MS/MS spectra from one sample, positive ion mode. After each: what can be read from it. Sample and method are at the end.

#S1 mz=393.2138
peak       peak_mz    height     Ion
1          70.0655    216        C4H8N+
2          72.0811    110        C4H10N+
3          84.0810    116        C5H10N+
4          86.0966    655        C5H12N+
5          120.0809   999        C8H10N+
6          143.1182   162        C7H15N2O+
7          201.1236   224        C9H17N2O3+
8          217.0980   95         C12H13N2O2+
9          223.1079   138        C11H15N2O3+
10         234.1241   244        C12H16N3O2+
Result: Likely formula C19H28N4O5 ([M+H]+, ion C19H29N4O5+). Elutes at 2.9 min.

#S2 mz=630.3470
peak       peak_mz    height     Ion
1          72.0811    242        C4H10N+
2          86.0966    999        C5H12N+
3          143.1179   183        C7H15N2O+
4          157.1339   196        C8H17N2O+
5          159.0767   254        C6H11N2O3+
6          171.1131   194        C8H15N2O2+
7          187.0716   371        C7H11N2O4+
8          258.1087   194
9          315.1296   394
10         428.2129   190
Result: Likely formula C27H47N7O10 ([M+H]+, ion C27H48N7O10+). Elutes at 3.0 min.

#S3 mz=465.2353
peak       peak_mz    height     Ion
1          70.0656    317        C4H8N+
2          72.0811    223        C4H10N+
3          84.0810    94         C5H10N+
4          86.0966    926        C5H12N+
5          120.0810   999        C8H10N+
6          136.0760   129        C8H10NO+
7          143.1180   111        C7H15N2O+
8          166.0865   117        C9H12NO2+
9          187.0716   95         C7H11N2O4+
10         279.1703   141        C15H23N2O3+
Result: Likely formula C22H32N4O7 ([M+H]+, ion C22H33N4O7+). Elutes at 3.0 min.

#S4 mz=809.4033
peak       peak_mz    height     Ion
1          70.0655    366        C4H8N+
2          72.0811    268        C4H10N+
3          86.0966    999        C5H12N+
4          120.0810   80         C8H10N+
5          136.0757   229        C8H10NO+
6          183.1133   86         C9H15N2O2+
7          200.1396   673        C9H18N3O2+
8          228.1347   309        C10H18N3O3+
9          243.1340   89         C11H19N2O4+
10         341.2192   146
Result: Likely formula C36H56N8O13 ([M+H]+, ion C36H57N8O13+). Elutes at 3.0 min.

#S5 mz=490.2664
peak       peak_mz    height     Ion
1          70.0655    907        C4H8N+
2          72.0812    138        C4H10N+
3          86.0966    532        C5H12N+
4          120.0810   999        C8H10N+
5          184.1082   144        C8H14N3O2+
6          212.1034   166        C9H14N3O3+
7          217.1344   170        C13H17N2O+
8          279.1700   176        C15H23N2O3+
9          342.1454   196        C18H20N3O4+
10         359.1711   136        C18H23N4O4+
Result: Likely formula C24H35N5O6 ([M+H]+, ion C24H36N5O6+). Elutes at 3.1 min.
Candidates for C24H35N5O6 [M+H]+, with the chance of each: CC(C)CC(NC(=O)C(Cc1ccccc1)NC(=O)C1CCCN1C(=O)C(N)CC(N)=O)C(=O)O (in silico): 0.08 | CCC(C)C(NC(=O)C(Cc1ccccc1)NC(=O)C1CCCN1C(=O)C(N)CC(N)=O)C(=O)O (in silico): 0.06 | something else: 0.86

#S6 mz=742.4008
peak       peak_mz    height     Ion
1          70.0655    999        C4H8N+
2          72.0812    257        C4H10N+
3          86.0966    456        C5H12N+
4          159.0923   154        C10H11N2+
5          169.1338   690        C9H17N2O+
6          171.1136   131        C8H15N2O2+
7          197.1288   608        C10H17N2O2+
8          245.0764   226        C9H13N2O6+
9          296.1967   194        C15H26N3O3+
10         342.1306   144
Result: Likely formula C33H55N7O12 ([M+H]+, ion C33H56N7O12+). Elutes at 3.1 min.

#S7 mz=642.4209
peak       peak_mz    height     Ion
1          70.0655    277        C4H8N+
2          72.0811    225        C4H10N+
3          84.0447    123        C4H6NO+
4          86.0966    999        C5H12N+
5          101.0712   127        C4H9N2O+
6          120.0809   155        C8H10N+
7          136.0759   150        C8H10NO+
8          157.1335   160        C8H17N2O+
9          185.1286   193        C9H17N2O2+
10         242.1502   161        C11H20N3O3+
Result: Composition C30H56N7O8+; not identified further. Likely class: Carboxylic acids and derivatives. Elutes at 3.3 min.

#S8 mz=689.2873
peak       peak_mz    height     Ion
1          70.0655    791        C4H8N+
2          72.0811    539        C4H10N+
3          86.0966    999        C5H12N+
4          120.0810   279        C8H10N+
5          185.1653   537        C10H21N2O+
6          213.1602   847        C11H21N2O2+
7          279.1339   587        C14H19N2O4+
8          312.2277   397        C16H30N3O3+
9          343.1662   155        C19H23N2O4+
10         344.1731   248        C19H24N2O4+•
Result: Level 4: C29H44N4O15 | [M+H]+. Elutes at 3.3 min.

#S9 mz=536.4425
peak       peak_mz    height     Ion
1          70.0655    120        C4H8N+
2          72.0811    534        C4H10N+
3          84.0810    72         C5H10N+
4          86.0966    348        C5H12N+
5          120.0810   121        C8H10N+
6          448.3426   493        C27H46NO4+ (loss of C4H12N2)
7          449.3453   62
8          465.3680   69         C27H49N2O4+ (loss of C4H9N)
9          519.4155   233        C31H55N2O4+ (loss of NH3)
10         536.4430   999        precursor
Result: Composition C31H58N3O4+; not identified further. Elutes at 3.3 min.

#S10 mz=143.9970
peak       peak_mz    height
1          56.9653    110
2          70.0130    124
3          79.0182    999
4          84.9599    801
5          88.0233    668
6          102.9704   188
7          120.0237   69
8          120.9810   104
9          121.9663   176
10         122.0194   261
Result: No confident match or formula. Elutes at 3.3 min.

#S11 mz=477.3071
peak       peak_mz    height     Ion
1          70.0656    274        C4H8N+
2          72.0811    811        C4H10N+
3          84.0808    119        C5H10N+
4          86.0966    999        C5H12N+
5          120.0808   265        C8H10N+
6          166.0865   110        C9H12NO2+
7          171.1499   121        C9H19N2O+
8          185.1651   442        C10H21N2O+
9          213.1603   435        C11H21N2O2+
10         265.1546   273        C14H21N2O3+
Result: Likely formula C25H40N4O5 ([M+H]+, ion C25H41N4O5+). Elutes at 3.4 min.
Candidates for C25H40N4O5 [M+H]+, with the chance of each: CCC(C)C(N)C(=O)NC(C(=O)NC(C(=O)NC(Cc1ccccc1)C(=O)O)C(C)C)C(C)C (in silico): 0.19 | CC(C)CC(N)C(=O)NC(C(=O)NC(C(=O)NC(Cc1ccccc1)C(=O)O)C(C)C)C(C)C (in silico): 0.03 | something else: 0.78

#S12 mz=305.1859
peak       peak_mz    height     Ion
1          95.0856    100        C7H11+
2          108.0809   50         C7H10N+
3          124.0759   78         C7H10NO+
4          138.0916   135        C8H12NO+
5          166.0865   224        C9H12NO2+
6          180.1021   999        C10H14NO2+
7          181.1057   80
8          245.1652   108        C15H21N2O+ (loss of C2H4O2)
9          287.1387   52
10         305.1876   93         precursor
Result: Composition C17H25N2O3+; not identified further. Elutes at 3.4 min.

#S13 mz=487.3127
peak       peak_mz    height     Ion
1          70.0655    217        C4H8N+
2          72.0812    118        C4H10N+
3          86.0967    999        C5H12N+
4          110.0715   113        C5H8N3+
5          120.0808   99         C8H10N+
6          140.0685   166        C5H8N4O+•
7          143.1185   104        C7H15N2O+
8          215.1396   219        C10H19N2O3+
9          243.1338   164        C11H19N2O4+
10         245.1855   105        C12H25N2O3+
Result: Likely formula C23H42N4O7 ([M+H]+, ion C23H43N4O7+). Elutes at 3.4 min.

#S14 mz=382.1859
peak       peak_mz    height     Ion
1          74.0718    360
2          180.1019   399        C10H14NO2+
3          245.1174   825        C15H17O3+
4          273.1125   773        C16H17O4+
5          273.1486   999        C17H21O3+
6          291.1230   883        C16H19O5+ (loss of C3H9NO2)
7          301.1431   921        C18H21O4+ (loss of CH7NO3)
8          319.1548   571        C18H23O5+ (loss of CH5NO2)
9          347.1500   431        C19H23O6+ (loss of H2O + NH3)
10         365.1592   612        C19H25O7+ (loss of NH3)
Result: Composition C19H28NO7+; not identified further. Elutes at 3.8 min.

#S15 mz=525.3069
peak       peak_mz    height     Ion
1          70.0656    187        C4H8N+
2          72.0809    263        C4H10N+
3          84.0811    60         C5H10N+
4          86.0966    999        C5H12N+
5          95.0856    57         C7H11+
6          120.0808   858        C8H10N+
7          166.0862   181        C9H12NO2+
8          219.1498   576        C13H19N2O+
9          247.1441   430        C14H19N2O2+
10         279.1702   333        C15H23N2O3+
Result: Likely formula C29H40N4O5 ([M+H]+, ion C29H41N4O5+). Elutes at 3.9 min.
Candidates for C29H40N4O5 [M+H]+, with the chance of each: CC(C)CC(NC(=O)C(NC(=O)C(N)Cc1ccccc1)C(C)C)C(=O)NC(Cc1ccccc1)C(=O)O (in silico): 0.18 | CCC(C)C(NC(=O)C(NC(=O)C(N)Cc1ccccc1)C(C)C)C(=O)NC(Cc1ccccc1)C(=O)O (in silico): 0.05 | something else: 0.77

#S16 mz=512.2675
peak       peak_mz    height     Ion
1          86.0967    146
2          93.0701    120        C7H9+
3          95.0857    139        C7H11+
4          105.0701   116        C8H9+
5          126.0221   999        C2H8NO3S+
6          208.0643   128        C7H14NO4S+
7          351.2330   153        C24H31O2+
8          369.2430   125        C24H33O3+
9          387.2544   250        C24H35O4+
10         476.2476   124
Result: Level 3: related to the [M+H-2H2O]+ ion of taurohyocholic acid, CC(CCC(=O)NCCS(=O)(=O)O)C1CCC2C3C(O)C(O)C4CC(O)CCC4(C)C3CCC12C, with +O2 (+31.9898 Da). That gives C26H42NO7S+. The formula is firmer than the structure. Elutes at 3.9 min.

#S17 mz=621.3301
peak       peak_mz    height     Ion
1          70.0655    427        C4H8N+
2          72.0812    187        C4H10N+
3          86.0966    821        C5H12N+
4          120.0811   342        C8H10N+
5          346.1914   165        C22H24N3O+
6          348.2088   125
7          373.1758   999        C20H25N2O5+
8          464.2180   444        C26H30N3O5+
9          465.2256   265
10         589.3018   222        C33H41N4O6+ (loss of CH4O)
Result: Likely formula C34H44N4O7 ([M+H]+, ion C34H45N4O7+). Likely class: Tetrapyrroles and derivatives. Elutes at 4.0 min.
Candidates for C34H44N4O7 [M+H]+, with the chance of each: CCC1=C(C)C(Cc2[nH]c(C=C3N=C(C=C4NC(=O)C(C)C4C(C)OC)C(C)=C3CCC(=O)O)c(CCC(=O)O)c2C)NC1=O (in silico): 0.11 | something else: 0.89

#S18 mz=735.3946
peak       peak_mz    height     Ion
1          86.0966    558        C5H12N+
2          120.0810   302        C8H10N+
3          183.1137   70         C9H15N2O2+
4          201.1236   999        C9H17N2O3+
5          202.1271   46
6          229.1187   394
7          279.1704   90         C15H23N2O3+
8          344.1459   619        C14H22N3O7+
9          429.2351   52
10         457.2288   62         C20H33N4O8+
Result: Likely formula C35H54N6O11 ([M+H]+, ion C35H55N6O11+). Likely class: Polypeptides. Elutes at 4.0 min.

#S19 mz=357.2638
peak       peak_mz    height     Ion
1          81.0702    764        C6H9+
2          93.0703    537        C7H9+
3          95.0492    846
4          95.0856    999        C7H11+
5          107.0858   636        C8H11+
6          109.1014   770        C8H13+
7          121.1015   582        C9H13+
8          123.1169   557        C9H15+
9          135.1167   526        C10H15+
10         339.2306   501
Result: Level 3: related to FA 18:1;O2, with +C2H2O (+42.0106 Da). Formula C20H36O5, [M+H]+. The link is tentative. Elutes at 4.2 min.

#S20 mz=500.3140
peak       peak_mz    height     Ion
1          81.0703    87         C6H9+
2          95.0604    201        C5H7N2+
3          105.0699   80         C8H9+
4          107.0856   78         C8H11+
5          110.0714   913        C5H8N3+
6          112.0870   98         C5H10N3+
7          126.0221   83
8          156.0769   331        C6H10N3O2+
9          454.3091   153        C27H40N3O3+ (loss of CH2O2)
10         500.3130   999        precursor
Result: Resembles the [M+H]+ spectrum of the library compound (CC(CCC(=O)O)C1CCC2C3C(O)CC4CC(NC(Cc5cnc[nH]5)C(=O)O)CCC4(C)C3CCC12C, m/z 530.3588); the precursor differs by -C2H6. Formula C28H41N3O5, [M+H]+. Treat the relationship as a lead only. Elutes at 4.3 min.

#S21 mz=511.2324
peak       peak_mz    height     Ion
1          81.0702    94         C6H9+
2          86.0965    57
3          95.0856    45         C7H11+
4          109.1013   46         C8H13+
5          118.0863   53
6          120.0808   39
7          140.0682   28
8          159.1178   42         C12H15+
9          413.2670   999        C24H38NaO4+ (loss of H2O4S)
10         414.2691   156
Result: Likely formula C24H40O8S ([M+Na]+, ion C24H40NaO8S+). Elutes at 4.3 min.

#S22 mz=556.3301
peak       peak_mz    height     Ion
1          95.0856    397        C7H11+
2          109.1013   333        C8H13+
3          126.0222   999        C2H8NO3S+
4          159.1173   377        C12H15+
5          253.1959   430        C19H25+
6          269.1898   383        C19H25O+
7          377.2849   719        C27H37O+
8          395.2950   495        C27H39O2+
9          502.2985   619        C29H44NO4S+ (loss of 3 H2O)
10         520.3104   588        C29H46NO5S+ (loss of 2 H2O)
Result: Likely formula C29H49NO7S ([M+H]+, ion C29H50NO7S+). Likely class: Steroids and steroid derivatives. Elutes at 4.4 min.

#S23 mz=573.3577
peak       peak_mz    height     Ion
1          86.0967    248        C5H12N+
2          126.0222   966        C2H8NO3S+
3          147.1168   277        C11H15+
4          159.1171   398        C12H15+
5          253.1942   483        C19H25+
6          269.1902   283        C19H25O+
7          377.2830   532
8          395.2950   381
9          502.3000   714        C29H44NO4S+ (loss of H9NO3)
10         520.3090   999        C29H46NO5S+ (loss of 2 H2O + NH3)
Result: Likely formula C29H49NO7S ([M+NH4]+, ion C29H53N2O7S+). Elutes at 4.4 min.

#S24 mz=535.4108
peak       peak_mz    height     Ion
1          84.0807    45         C5H10N+
2          86.0967    294        C5H12N+
3          107.0859   60         C8H11+
4          109.1011   50         C8H13+
5          128.1073   371        C7H14NO+
6          133.1016   48         C10H13+
7          145.1337   999        C7H17N2O+
8          161.1325   54         C12H17+
9          499.3900   310        C31H51N2O3+ (loss of 2 H2O)
10         517.4001   94         C31H53N2O4+ (loss of H2O)
Result: Likely formula C31H54N2O5 ([M+H]+, ion C31H55N2O5+). Elutes at 4.4 min.
Candidates for C31H54N2O5 [M+H]+, with the chance of each: CC(=O)NCCCCCNC(=O)CCC(C)C1CCC2C3C(O)C(O)C4CC(O)CCC4(C)C3CCC12C (in silico): 0.20 | something else: 0.80

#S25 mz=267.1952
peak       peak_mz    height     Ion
1          81.0702    263        C6H9+
2          93.0699    370        C7H9+
3          107.0856   352        C8H11+
4          121.1012   625        C9H13+
5          123.0437   256        C7H7O2+
6          133.1015   301        C10H13+
7          137.0962   425        C9H13O+
8          179.0943   619
9          213.1631   265        C16H21+ (loss of 3 H2O)
10         249.1851   999        C16H25O2+ (loss of H2O)
Result: Composition C16H27O3+; not identified further. Elutes at 4.4 min.

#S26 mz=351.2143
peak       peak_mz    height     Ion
1          81.0700    13         C6H9+
2          95.0858    23         C7H11+
3          111.0418   49         C4H8NaO2+
4          119.0856   10         C9H11+
5          121.1012   11         C9H13+
6          245.1512   57         C14H22NaO2+
7          287.1154   44
8          305.1262   39
9          333.2028   114        C18H30NaO4+ (loss of H2O)
10         351.2148   999        precursor
Result: Likely formula C18H32O5 ([M+Na]+, ion C18H32NaO5+). Elutes at 4.5 min.

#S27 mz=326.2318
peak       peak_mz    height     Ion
1          81.0701    97         C6H9+
2          86.0966    999        C5H12N+
3          93.0700    154        C7H9+
4          107.0856   98         C8H11+
5          132.1021   771        C6H14NO2+
6          133.1011   160        C10H13+
7          135.1170   204        C10H15+
8          149.1329   130        C11H17+
9          177.1276   166        C12H17O+
10         253.1953   116
Result: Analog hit: JA-L-Ile | CCC=CCC1C(=O)CCC1CC(=O)NC(C(=O)O)C(C)CC | [M+H]+ | delta +2.0157 | +H2. Ion C18H32NO4+, neutral C18H31NO4. Treat the relationship as a lead only. Elutes at 4.5 min.

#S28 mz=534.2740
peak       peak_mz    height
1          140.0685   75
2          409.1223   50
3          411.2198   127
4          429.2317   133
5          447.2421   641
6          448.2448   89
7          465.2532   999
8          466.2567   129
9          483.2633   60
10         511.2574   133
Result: Unknown. Elutes at 4.5 min.

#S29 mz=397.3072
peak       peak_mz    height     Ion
1          67.0547    192        C5H7+
2          69.0704    191        C5H9+
3          70.0655    999        C4H8N+
4          81.0701    291        C6H9+
5          87.0918    411        C4H11N2+
6          109.1013   186        C8H13+
7          239.0920   188
8          361.2851   454        C22H37N2O2+ (loss of 2 H2O)
9          379.2968   693        C22H39N2O3+ (loss of H2O)
10         397.3065   976        precursor
Result: Ion formula probably C22H41N2O4+. Elutes at 4.8 min.

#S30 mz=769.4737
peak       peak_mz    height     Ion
1          85.0286    948        C4H5O2+
2          95.0856    615        C7H11+
3          97.0286    805        C5H5O2+
4          149.1326   573        C11H17+
5          175.1483   574        C13H19+
6          189.1640   509        C14H21+
7          207.1746   525        C14H23O+
8          421.3478   761
9          439.3575   999        C30H47O2+
10         457.3677   652        C30H49O3+
Result: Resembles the [M+H]+ spectrum of Cauloside C (CC1(C)CCC2(C(=O)O)CCC3(C)C(=CCC4C5(C)CCC(OC6OCC(O)C(O)C6OC6OC(CO)C(O)C(O)C6O)C(C)(CO)C5CCC43C)C2C1, m/z 767.4576); the precursor differs by +H2. That gives C41H68O13 ([M+H]+). Treat the relationship as a lead only. Elutes at 4.8 min.

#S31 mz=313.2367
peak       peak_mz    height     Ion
1          71.0859    431        C5H11+
2          95.0856    315        C7H11+
3          99.0806    403        C6H11O+
4          107.0857   358        C8H11+
5          109.1016   423        C8H13+
6          133.1016   315        C10H13+
7          141.1275   737
8          169.1228   324        C10H17O2+
9          277.2164   791        C18H29O2+ (loss of 2 H2O)
10         295.2266   999        C18H31O3+ (loss of H2O)
Result: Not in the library, but it fragments like FA 18:2;O offset by +15.9949 = +O. That gives C18H32O4 ([M+H]+). The scaffold is a hypothesis. Elutes at 4.8 min.

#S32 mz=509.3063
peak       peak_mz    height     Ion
1          81.0700    64         C6H9+
2          95.0857    92         C7H11+
3          107.0855   85         C8H11+
4          109.1018   58         C8H13+
5          121.1014   86         C9H13+
6          185.0423   390        C6H10NaO5+
7          217.1589   63         C15H21O+
8          347.2564   959        C20H36NaO3+
9          348.2602   67
10         509.3086   999        precursor
Result: Likely formula C26H46O8 ([M+Na]+, ion C26H46NaO8+). Elutes at 4.8 min.

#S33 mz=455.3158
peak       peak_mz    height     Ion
1          81.0701    493        C6H9+
2          95.0857    855        C7H11+
3          119.0857   461        C9H11+
4          121.1014   474        C9H13+
5          133.1014   422        C10H13+
6          159.1172   999        C12H15+
7          163.1483   520        C12H19+
8          173.1326   473        C13H17+
9          175.1485   562        C13H19+
10         187.1483   601        C14H19+
Result: Level 3: related to the [M+H-H2O]+ ion of Asiatic Acid, CC1CCC2(C(=O)O)CCC3(C)C(=CCC4C5(C)CC(O)C(O)C(C)(CO)C5CCC43C)C2C1C, with -CH4 (-16.0313 Da). Ion formula C29H43O4+. The scaffold is a hypothesis. Elutes at 4.9 min.

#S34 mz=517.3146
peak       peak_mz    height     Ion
1          107.0855   298        C8H11+
2          119.0858   300        C9H11+
3          121.1016   380        C9H13+
4          147.1172   351        C11H15+
5          159.1173   362        C12H15+
6          173.1329   558        C13H17+
7          175.1483   999        C13H19+
8          187.1485   476        C14H19+
9          435.2901   291        C29H39O3+ (loss of CH6O4)
10         453.3005   439        C29H41O4+ (loss of CH2O2 + H2O)
Result: Level 3: related to the [M+H]+ ion of ilexgeninA, CC1CCC2(C(=O)O)CCC3(C)C(=CCC4C5(C)CCC(O)C(C)(C(=O)O)C5CCC43C)C2C1(C)O, with +O -H2 (+13.9793 Da). That gives C30H44O7 ([M+H]+). Most simply CH2 oxidized to a carbonyl, position undetermined. The link is tentative. Elutes at 5.0 min.

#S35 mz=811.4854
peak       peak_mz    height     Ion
1          69.0339    268        C4H5O+
2          85.0286    909        C4H5O2+
3          95.0857    174        C7H11+
4          97.0286    616        C5H5O2+
5          105.0701   152        C8H9+
6          109.0285   998        C6H5O2+
7          127.0391   999        C6H7O3+
8          145.0498   733        C6H9O4+
9          187.0601   238        C8H11O5+
10         205.0710   934        C8H13O6+
Result: Likely formula C43H70O14 ([M+H]+, ion C43H71O14+). Elutes at 5.1 min.

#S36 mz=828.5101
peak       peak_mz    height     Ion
1          69.0339    101        C4H5O+
2          85.0286    488        C4H5O2+
3          97.0285    292        C5H5O2+
4          109.0286   913        C6H5O2+
5          127.0391   781        C6H7O3+
6          145.0497   306        C6H9O4+
7          169.0494   138        C8H9O4+
8          187.0603   282        C8H11O5+
9          205.0710   999        C8H13O6+
10         457.3677   118        C30H49O3+
Result: Likely formula C43H70O14 ([M+NH4]+, ion C43H74NO14+). Likely class: Prenol lipids. Elutes at 5.1 min.

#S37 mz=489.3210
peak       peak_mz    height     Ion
1          95.0856    723        C7H11+
2          107.0857   787        C8H11+
3          133.1012   616        C10H13+
4          161.1330   631        C12H17+
5          173.1330   999        C13H17+
6          175.1485   809        C13H19+
7          187.1484   909        C14H19+
8          233.1546   743
9          407.2954   833        C28H39O2+ (loss of CH6O4)
10         425.3057   744        C28H41O3+ (loss of CH2O2 + H2O)
Result: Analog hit: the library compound | CC1CCC2(C(=O)O)CCC3(C)C(=CCC4C5(C)C(O)C(O)C(O)C(C)(C)C5CCC43C)C2C1(C)O | [M+H]+ | delta -16.0313 | -CH4. So [M+H]+ of C29H44O6. The link is tentative. Elutes at 5.1 min.

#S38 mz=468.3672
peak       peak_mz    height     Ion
1          107.0854   271        C8H11+
2          121.1013   126        C9H13+
3          133.1011   120        C10H13+
4          145.1018   115        C11H13+
5          147.1165   121        C11H15+
6          159.1168   115        C12H15+
7          161.1325   128        C12H17+
8          397.3114   775        C27H41O2+ (loss of H9NO3)
9          415.3205   999        C27H43O3+ (loss of 2 H2O + NH3)
10         416.3253   121
Result: Tentative: trihydroxycholestanoic acid (C27H46O5, [M+NH4]+), CC(CCCC(C)C1CCC2C3C(O)CC4CC(O)CCC4(C)C3CC(O)C12C)C(=O)O, or a close isomer. Elutes at 5.3 min.
